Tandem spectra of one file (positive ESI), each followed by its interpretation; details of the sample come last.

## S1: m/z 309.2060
**Vs 50-100%** 291.194 [C18H27O3+]
**S 15-50%** 292.198 / 309.205 / 273.186 [C18H25O2+] / 207.137 [C13H19O2+] / 293.210
**M 4-15%** 85.064 [C5H9O+] / 189.127 [C13H17O+] / 165.095 / 245.192 [C17H25O+] / 290.207 / 193.124 [C12H17O2+] / 163.111 [C11H15O+] / 192.105 / 292.234 / 275.199 / 179.110 / 191.113
**W 0-4%** 177.125 / 135.086 / 113.096 / 274.193 / 93.072 / 307.198 / 121.090 / 289.146 / 263.206 / 126.099
Assignment: C18H29O4+; most likely C18H28O4 as [M+H]+. No structure assigned. Observed at 317 s.

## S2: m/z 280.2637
**Vs 50-100%** 280.262 [precursor] / 263.238 [C18H31O+]
**S 15-50%** 245.225 [C18H29+] / 95.087 [C7H11+] / 109.102 [C8H13+]
**M 4-15%** 123.119 / 264.235 / 179.183 / 246.231 / 198.179 / 167.108 / 135.117 [C10H15+] / 147.113 / 165.169 / 97.095 / 91.053 [C7H7+] / 141.127 [C9H17O+] / 261.220 / 93.071 [C7H9+] / 97.065 [C6H9O+] / 184.175 / 142.123 [C8H16NO+] / 161.135 / 175.147 / 133.103 [C10H13+] / 170.149 / 83.089 / 107.084 [C8H11+]
Assignment: Composition C18H34NO+; not identified further. Observed at 342 s.

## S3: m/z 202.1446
**Vs 50-100%** 184.133 [C10H18NO2+]
**S 15-50%** 202.147
**M 4-15%** 185.136 / 156.140 [C9H18NO+] / 143.106 [C8H15O2+]
Assignment: C10H20NO3+; most likely C10H19NO3 as [M+H]+. No structure assigned. Observed at 164 s.
Candidates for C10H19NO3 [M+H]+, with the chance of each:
- 31% 9-(methylamino)-9-oxononanoic acid, CNC(=O)CCCCCCCC(=O)O
- 69% other

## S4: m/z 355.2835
**Vs 50-100%** 263.239 [C18H31O+] / 245.223
**S 15-50%** 337.271 [C21H37O3+] / 264.239
**M 4-15%** 179.182 / 121.103 [C9H13+] / 161.117 [C8H17O3+] / 165.165 [C12H21+] / 175.150 [C13H19+] / 135.112 / 109.100 [C8H13+] / 163.149 [C12H19+] / 246.226 / 353.235 / 263.172 / 155.148 / 95.088 / 353.272 / 265.246 / 97.102 [C7H13+] / 137.124 / 217.191 / 161.135 / 203.175 / 337.209 / 279.220 / 228.162 / 113.098
Assignment: Composition C21H39O4+; not identified further. Observed at 345 s.

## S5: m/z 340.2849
**Vs 50-100%** 340.284 [precursor]
**S 15-50%** 298.274 [C18H36NO2+]
**M 4-15%** 280.263 [C18H34NO+] / 299.281
**W 0-4%** 163.077 [C10H11O2+] / 263.236 [C18H31O+] / 322.280 / 245.221 / 172.135 [C9H18NO2+] / 281.258 / 109.103 [C8H13+] / 137.129 / 142.158 [C9H20N+] / 189.161 / 338.102 / 283.261 [C18H35O2+] / 323.253 / 133.104 / 161.130 / 123.113 / 265.253
Assignment: Composition C20H38NO3+; not identified further. Observed at 406 s.

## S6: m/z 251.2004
**Vs 50-100%** 251.201 [precursor]
**S 15-50%** 125.097 [C8H13O+]
**M 4-15%** 233.191 [C16H25O+] / 205.193 [C15H25+] / 135.116 [C10H15+] / 123.115 [C9H15+] / 223.204 [C15H27O+] / 109.102 [C8H13+] / 121.102 [C9H13+] / 95.086 [C7H11+] / 215.182 [C16H23+]
**W 0-4%** 149.132 [C11H17+] / 149.098 / 97.101 [C7H13+] / 93.068 [C7H9+] / 181.122 [C11H17O2+] / 153.130 / 234.191 / 107.086 [C8H11+] / 137.133 [C10H17+] / 191.180 [C14H23+] / 206.198 / 167.110 / 133.104 / 224.211 / 233.147 / 136.120 / 173.112
Assignment: Composition C16H27O2+; not identified further. Observed at 344 s.

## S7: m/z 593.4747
**Vs 50-100%** 297.244 [C18H33O3+] / 279.231 [C18H31O2+]
**S 15-50%** 183.145 / 280.233
**M 4-15%** 591.441 / 298.246 / 293.210 [C18H29O3+] / 593.468 / 590.438 / 233.234 / 281.236 / 261.221 [C18H29O+] / 297.181 / 251.242 / 277.211 / 123.114 / 212.165 / 275.208 / 153.126 [C10H17O+] / 296.216 / 279.156 / 97.103 / 177.129 [C12H17O+]
**W 0-4%** 137.137 / 294.252 / 295.241 / 172.129 / 591.274
Assignment: Composition C36H65O6+; not identified further. Observed at 512 s.

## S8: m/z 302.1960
**Vs 50-100%** 188.092 [C8H14NO4+] / 302.198 [precursor]
**S 15-50%** 256.188 [C14H26NO3+]
**M 4-15%** 142.088 [C7H12NO2+] / 189.098 / 160.099
Assignment: C15H28NO5+; most likely C15H27NO5 as [M+H]+. No structure assigned. Class: Carboxylic acids and derivatives. Observed at 172 s.

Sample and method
Source: Homo sapiens
Acquired on: maXis
Preparation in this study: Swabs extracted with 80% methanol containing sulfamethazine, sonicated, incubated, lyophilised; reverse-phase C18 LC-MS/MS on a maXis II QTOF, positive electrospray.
Run details: material: skin swab; extract: 80% methanol; treatment: decomposition of donor body outdoors; method: reverse phase C18, positive ESI, maXis II; clinical group: deceased
Data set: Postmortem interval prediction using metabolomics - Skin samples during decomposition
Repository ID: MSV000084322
